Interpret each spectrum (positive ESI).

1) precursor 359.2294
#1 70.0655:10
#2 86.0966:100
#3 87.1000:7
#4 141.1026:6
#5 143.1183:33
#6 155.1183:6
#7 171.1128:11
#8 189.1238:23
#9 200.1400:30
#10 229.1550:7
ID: Likely formula C16H30N4O5 ([M+H]+, ion C16H31N4O5+). (p = 0.96). RT = 2.4 min.
Annotated peaks: 229.1550: C11H21N2O3+; 200.1400: C9H18N3O2+; 189.1238: C8H17N2O3+; 171.1128: C8H15N2O2+; 155.1183: C8H15N2O+; 143.1183: C7H15N2O+; 141.1026: C7H13N2O+; 86.0966: C5H12N+; 70.0655: C4H8N+

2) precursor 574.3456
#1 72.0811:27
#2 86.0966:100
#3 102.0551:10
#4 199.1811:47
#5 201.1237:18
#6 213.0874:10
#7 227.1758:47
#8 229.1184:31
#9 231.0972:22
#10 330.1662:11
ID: Likely formula C26H47N5O9 ([M+H]+, ion C26H48N5O9+). Class: Polypeptides. (p = 0.96). RT = 2.4 min.
Annotated peaks: 330.1662: C14H24N3O6+; 231.0972: C9H15N2O5+; 229.1184: C10H17N2O4+; 227.1758: C12H23N2O2+; 213.0874: C9H13N2O4+; 201.1237: C9H17N2O3+; 199.1811: C11H23N2O+; 102.0551: C4H8NO2+; 86.0966: C5H12N+; 72.0811: C4H10N+

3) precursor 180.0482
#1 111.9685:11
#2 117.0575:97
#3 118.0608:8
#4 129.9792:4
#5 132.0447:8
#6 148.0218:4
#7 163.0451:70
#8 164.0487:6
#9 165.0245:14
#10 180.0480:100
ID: Likely formula C9H9NOS ([M+H]+, ion C9H10NOS+). Class: Indoles and derivatives. (p = 0.98). RT = 2.4 min.
Ranked candidates for C9H9NOS [M+H]+: 3-methylsulfinyl-1H-indole, CS(=O)c1c[nH]c2ccccc12: 20%; not listed: 80%
Annotated peaks: 180.0480: precursor; 165.0245: C8H7NOS+•; 163.0451: C9H9NS+•; 132.0447: C8H6NO+ (CH4S lost); 117.0575: C8H7N+•

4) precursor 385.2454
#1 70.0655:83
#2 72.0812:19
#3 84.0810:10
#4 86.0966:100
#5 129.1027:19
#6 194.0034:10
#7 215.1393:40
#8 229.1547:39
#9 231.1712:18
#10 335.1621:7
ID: Likely formula C18H32N4O5 ([M+H]+, ion C18H33N4O5+). (p = 0.94). RT = 2.5 min.
Ranked candidates for C18H32N4O5 [M+H]+: CCC(C)C(NC(=O)C(NC(=O)CN)C(C)C)C(=O)N1CCCC1C(=O)O (in silico): 7%; CC(C)CC(NC(=O)C(NC(=O)CN)C(C)C)C(=O)N1CCCC1C(=O)O (in silico): 4%; not listed: 89%
Annotated peaks: 231.1712: C11H23N2O3+; 229.1547: C11H21N2O3+; 215.1393: C10H19N2O3+; 129.1027: C6H13N2O+; 86.0966: C5H12N+; 84.0810: C5H10N+; 72.0812: C4H10N+; 70.0655: C4H8N+

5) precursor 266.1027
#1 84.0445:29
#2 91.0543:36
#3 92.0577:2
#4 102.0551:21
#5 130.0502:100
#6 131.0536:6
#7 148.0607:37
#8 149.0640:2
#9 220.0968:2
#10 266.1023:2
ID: Level 2: N-Phenylacetylglutamic acid | C13H15NO5 | [M+H]+ | O=C(O)CCC(NC(=O)Cc1ccccc1)C(=O)O. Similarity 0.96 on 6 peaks. RT = 2.5 min.
Annotated peaks: 266.1023: precursor; 220.0968: C12H14NO3+ (CH2O2 lost); 148.0607: C5H10NO4+ from *NC(CCC(=O)O)C(=O)O; 130.0502: C5H8NO3+; 102.0551: C4H8NO2+; 91.0543: C7H7+ benzyl/tropylium; 84.0445: C4H6NO+

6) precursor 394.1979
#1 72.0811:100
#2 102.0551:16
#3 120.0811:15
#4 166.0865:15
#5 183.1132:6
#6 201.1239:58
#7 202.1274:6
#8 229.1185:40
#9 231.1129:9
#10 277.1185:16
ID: Likely formula C19H27N3O6 ([M+H]+, ion C19H28N3O6+). (p = 0.95). RT = 2.5 min.
Ranked candidates for C19H27N3O6 [M+H]+: Glu-Val-Phe, CC(C)C(NC(=O)C(N)CCC(=O)O)C(=O)NC(Cc1ccccc1)C(=O)O: 15%; Val-Glu-Phe, CC(C)C(N)C(=O)NC(CCC(=O)O)C(=O)NC(Cc1ccccc1)C(=O)O: 7%; CC(C)C(NC(=O)CCC(N)C(=O)O)C(=O)NC(Cc1ccccc1)C(=O)O (in silico): 7%; not listed: 71%
Annotated peaks: 277.1185: C14H17N2O4+; 231.1129: C13H15N2O2+; 229.1185: C10H17N2O4+; 201.1239: C9H17N2O3+; 183.1132: C9H15N2O2+; 166.0865: C9H12NO2+; 120.0811: C8H10N+; 102.0551: C4H8NO2+; 72.0811: C4H10N+

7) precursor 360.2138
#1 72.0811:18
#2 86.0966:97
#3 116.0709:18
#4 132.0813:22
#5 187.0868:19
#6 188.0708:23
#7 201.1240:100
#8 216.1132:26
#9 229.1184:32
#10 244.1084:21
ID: Likely formula C16H29N3O6 ([M+H]+, ion C16H30N3O6+). (p = 0.97). RT = 2.6 min.
Annotated peaks: 244.1084: C13H14N3O2+; 229.1184: C10H17N2O4+; 201.1240: C9H17N2O3+; 188.0708: C11H10NO2+; 187.0868: C11H11N2O+; 132.0813: C9H10N+; 116.0709: C5H10NO2+; 86.0966: C5H12N+; 72.0811: C4H10N+

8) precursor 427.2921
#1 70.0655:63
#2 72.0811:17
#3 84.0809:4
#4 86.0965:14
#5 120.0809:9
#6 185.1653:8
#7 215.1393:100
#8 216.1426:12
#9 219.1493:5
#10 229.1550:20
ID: Likely formula C21H38N4O5 ([M+H]+, ion C21H39N4O5+). Class: Polypeptides. (p = 0.97). RT = 2.6 min.
Ranked candidates for C21H38N4O5 [M+H]+: CC(C)CC(NC(=O)C(N)C(C)C)C(=O)N1CCCC1C(=O)NC(C(=O)O)C(C)C: 15%; CCC(C)C(NC(=O)C(N)C(C)C)C(=O)N1CCCC1C(=O)NC(C(=O)O)C(C)C (in silico): 7%; not listed: 78%
Annotated peaks: 229.1550: C11H21N2O3+; 219.1493: C13H19N2O+; 215.1393: C10H19N2O3+; 185.1653: C10H21N2O+; 120.0809: C8H10N+; 86.0965: C5H12N+; 84.0809: C5H10N+; 72.0811: C4H10N+; 70.0655: C4H8N+

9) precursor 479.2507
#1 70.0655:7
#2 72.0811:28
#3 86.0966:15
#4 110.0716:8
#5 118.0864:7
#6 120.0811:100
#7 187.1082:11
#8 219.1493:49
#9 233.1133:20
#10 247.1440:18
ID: Likely formula C23H34N4O7 ([M+H]+, ion C23H35N4O7+). Class: Polypeptides. (p = 0.93). RT = 2.6 min.
Ranked candidates for C23H34N4O7 [M+H]+: CC(C)C(NC(=O)C(CC(=O)O)NC(=O)C(NC(=O)C(N)Cc1ccccc1)C(C)C)C(=O)O (in silico): 21%; not listed: 79%
Annotated peaks: 247.1440: C14H19N2O2+; 233.1133: C9H17N2O5+; 219.1493: C13H19N2O+; 187.1082: C8H15N2O3+; 120.0811: C8H10N+; 118.0864: C5H12NO2+; 110.0716: C5H8N3+; 86.0966: C5H12N+; 72.0811: C4H10N+; 70.0655: C4H8N+

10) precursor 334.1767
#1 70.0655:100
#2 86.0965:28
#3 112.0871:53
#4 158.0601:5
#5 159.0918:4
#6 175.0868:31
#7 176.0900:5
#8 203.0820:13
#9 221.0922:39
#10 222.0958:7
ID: Tentative composition C17H24N3O4+. (p = 0.60). RT = 2.6 min.
Annotated peaks: 221.0922: C11H13N2O3+; 203.0820: C11H11N2O2+; 175.0868: C10H11N2O+; 158.0601: C10H8NO+; 112.0871: C5H10N3+; 86.0965: C5H12N+; 70.0655: C4H8N+

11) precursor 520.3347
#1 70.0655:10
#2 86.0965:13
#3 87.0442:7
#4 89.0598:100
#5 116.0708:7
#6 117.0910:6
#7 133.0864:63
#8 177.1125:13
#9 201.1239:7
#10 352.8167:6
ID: Composition C22H50NO12+; not identified further. Class: Organooxygen compounds. (p = 0.98). RT = 2.7 min.
Annotated peaks: 177.1125: C8H17O4+; 133.0864: C6H13O3+; 117.0910: C6H13O2+; 89.0598: C4H9O2+; 87.0442: C4H7O2+

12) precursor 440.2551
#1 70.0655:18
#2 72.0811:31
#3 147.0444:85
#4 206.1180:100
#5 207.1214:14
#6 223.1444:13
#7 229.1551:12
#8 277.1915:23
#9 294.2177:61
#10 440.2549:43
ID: Level 3: related to the [M+H]+ ion of Dicoumaroyl Spermidine, O=C(C=Cc1ccc(O)cc1)NCCCCNCCCNC(=O)C=Cc1ccc(O)cc1, with +H2 (+2.0157 Da). So [M+H]+ of C25H33N3O4. Treat the relationship as a lead only. RT = 2.7 min.
Annotated peaks: 440.2549: precursor; 294.2177: C16H28N3O2+; 277.1915: C16H25N2O2+; 223.1444: C12H19N2O2+; 206.1180: C12H16NO2+; 147.0444: C9H7O2+; 72.0811: C4H10N+

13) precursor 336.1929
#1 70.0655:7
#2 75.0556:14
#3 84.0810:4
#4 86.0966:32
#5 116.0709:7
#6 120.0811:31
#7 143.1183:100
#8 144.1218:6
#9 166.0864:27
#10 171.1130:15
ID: Likely formula C17H25N3O4 ([M+H]+, ion C17H26N3O4+). (p = 0.97). RT = 2.7 min.
Ranked candidates for C17H25N3O4 [M+H]+: Gly-Leu-Phe, CC(C)CC(NC(=O)CN)C(=O)NC(Cc1ccccc1)C(=O)O: 20%; Leu-Gly-Phe, CC(C)CC(N)C(=O)NCC(=O)NC(Cc1ccccc1)C(=O)O: 5%; Val-Ala-Phe, CC(NC(=O)C(N)C(C)C)C(=O)NC(Cc1ccccc1)C(=O)O: 4%; not listed: 71%
Annotated peaks: 171.1130: C8H15N2O2+; 166.0864: C9H12NO2+; 143.1183: C7H15N2O+; 120.0811: C8H10N+; 116.0709: C5H10NO2+; 86.0966: C5H12N+; 75.0556: C2H7N2O+; 70.0655: C4H8N+

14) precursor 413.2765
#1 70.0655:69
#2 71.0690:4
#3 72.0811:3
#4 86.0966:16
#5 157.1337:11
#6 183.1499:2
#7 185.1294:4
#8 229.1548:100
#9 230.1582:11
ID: Likely formula C20H36N4O5 ([M+H]+, ion C20H37N4O5+). Class: Polypeptides. (p = 0.99). RT = 2.8 min.
Annotated peaks: 229.1548: C11H21N2O3+; 157.1337: C8H17N2O+; 86.0966: C5H12N+; 70.0655: C4H8N+

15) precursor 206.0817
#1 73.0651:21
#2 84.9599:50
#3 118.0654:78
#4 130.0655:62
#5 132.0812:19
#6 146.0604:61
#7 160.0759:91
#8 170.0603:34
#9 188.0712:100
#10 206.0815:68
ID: Tentative: Indolelactic acid (C11H11NO3, [M+H]+), O=C(O)C(O)Cc1c[nH]c2ccccc12, or a close isomer. Compound class: Indoles and derivatives. RT = 2.8 min.
Annotated peaks: 206.0815: precursor; 188.0712: C11H10NO2+ (H2O lost); 170.0603: C11H8NO+ (2 H2O lost); 160.0759: C10H10NO+ (CH2O2 lost); 146.0604: C9H8NO+ (C2H4O2 lost); 132.0812: C9H10N+ (C2H2O3 lost); 130.0655: C9H8N+ (C2H4O3 lost); 118.0654: C8H8N+ (C3H4O3 lost)

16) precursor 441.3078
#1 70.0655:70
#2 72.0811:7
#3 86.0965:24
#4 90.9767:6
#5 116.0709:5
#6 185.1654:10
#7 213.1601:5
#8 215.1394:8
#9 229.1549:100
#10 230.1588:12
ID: Likely formula C22H40N4O5 ([M+H]+, ion C22H41N4O5+). (p = 0.96). RT = 2.8 min.
Annotated peaks: 229.1549: C11H21N2O3+; 215.1394: C10H19N2O3+; 213.1601: C11H21N2O2+; 185.1654: C10H21N2O+; 116.0709: C5H10NO2+; 86.0965: C5H12N+; 72.0811: C4H10N+; 70.0655: C4H8N+

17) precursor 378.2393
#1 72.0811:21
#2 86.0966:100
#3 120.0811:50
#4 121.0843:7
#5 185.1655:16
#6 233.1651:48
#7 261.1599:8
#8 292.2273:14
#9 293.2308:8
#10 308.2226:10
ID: Likely formula C20H31N3O4 ([M+H]+, ion C20H32N3O4+). (p = 0.98). RT = 2.8 min.
Ranked candidates for C20H31N3O4 [M+H]+: Ile-Phe-Val, CCC(C)C(N)C(=O)NC(Cc1ccccc1)C(=O)NC(C(=O)O)C(C)C: 23%; Leu-Phe-Val, CC(C)CC(N)C(=O)NC(Cc1ccccc1)C(=O)NC(C(=O)O)C(C)C: 5%; Leu-Val-Phe, CC(C)CC(N)C(=O)NC(C(=O)NC(Cc1ccccc1)C(=O)O)C(C)C: 4%; not listed: 68%
Annotated peaks: 308.2226: C18H30NO3+ (C2H2N2O lost); 292.2273: C18H30NO2+ (C2H2N2O2 lost); 261.1599: C15H21N2O2+; 233.1651: C14H21N2O+; 185.1655: C10H21N2O+; 120.0811: C8H10N+; 86.0966: C5H12N+; 72.0811: C4H10N+

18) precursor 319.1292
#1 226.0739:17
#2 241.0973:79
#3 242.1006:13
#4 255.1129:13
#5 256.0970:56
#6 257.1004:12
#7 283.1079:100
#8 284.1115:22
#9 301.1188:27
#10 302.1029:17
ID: Likely formula C16H18N2O5 ([M+H]+, ion C16H19N2O5+). (p = 0.97). RT = 2.9 min.
Ranked candidates for C16H18N2O5 [M+H]+: C=CC1=C(C)C(=O)NC1(O)C=C1NC(=O)C(CCC(=O)O)=C1C: 19%; C=CC1=C(C)C(=O)NC1=CC1(O)NC(=O)C(CCC(=O)O)=C1C: 8%; C=CC1=C(C)C(O)(C=C2NC(=O)C(CCC(=O)O)=C2C)NC1=O: 6%; not listed: 67%
Annotated peaks: 302.1029: C16H16NO5+ (NH3 lost); 301.1188: C16H17N2O4+ (H2O lost); 283.1079: C16H15N2O3+ (2 H2O lost); 256.0970: C15H14NO3+ (CH5NO2 lost); 255.1129: C15H15N2O2+ (CH2O2 + H2O lost); 241.0973: C14H13N2O2+ (C2H6O3 lost); 226.0739: C13H10N2O2+•

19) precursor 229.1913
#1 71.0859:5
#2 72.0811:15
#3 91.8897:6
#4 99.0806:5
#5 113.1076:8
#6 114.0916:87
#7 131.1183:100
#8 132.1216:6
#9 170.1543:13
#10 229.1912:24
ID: Likely formula C12H24N2O2 ([M+H]+, ion C12H25N2O2+). (p = 0.99). RT = 2.9 min.
Ranked candidates for C12H24N2O2 [M+H]+: CCCCCC(=O)NCCCCNC(C)=O (in silico): 17%; not listed: 83%
Annotated peaks: 229.1912: precursor; 170.1543: C10H20NO+ (C2H5NO lost); 131.1183: C6H15N2O+ (C6H10O lost); 114.0916: C6H12NO+; 113.1076: C6H13N2+; 99.0806: C6H11O+; 72.0811: C4H10N+; 71.0859: C5H11+

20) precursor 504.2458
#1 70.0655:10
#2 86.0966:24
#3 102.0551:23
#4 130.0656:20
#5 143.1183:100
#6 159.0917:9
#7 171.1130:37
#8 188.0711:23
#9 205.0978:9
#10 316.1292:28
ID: Likely formula C24H33N5O7 ([M+H]+, ion C24H34N5O7+). Class: Polypeptides. (p = 0.99). RT = 2.9 min.
Ranked candidates for C24H33N5O7 [M+H]+: CC(C)CC(NC(=O)CN)C(=O)NC(CCC(=O)O)C(=O)NC(Cc1c[nH]c2ccccc12)C(=O)O (in silico): 6%; CCC(C)C(NC(=O)CN)C(=O)NC(CCC(=O)O)C(=O)NC(Cc1c[nH]c2ccccc12)C(=O)O (in silico): 4%; not listed: 90%
Annotated peaks: 316.1292: C16H18N3O4+; 205.0978: C11H13N2O2+; 188.0711: C11H10NO2+; 171.1130: C8H15N2O2+; 159.0917: C10H11N2+; 143.1183: C7H15N2O+; 130.0656: C9H8N+; 102.0551: C4H8NO2+; 86.0966: C5H12N+; 70.0655: C4H8N+

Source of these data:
Source: Homo sapiens
Instrument: Q Exactive
Preparation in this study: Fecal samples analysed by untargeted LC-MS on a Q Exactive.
Material: feces
Clinical group: inflammatory bowel disease
Project: IBD Stool Samples Metabolomics
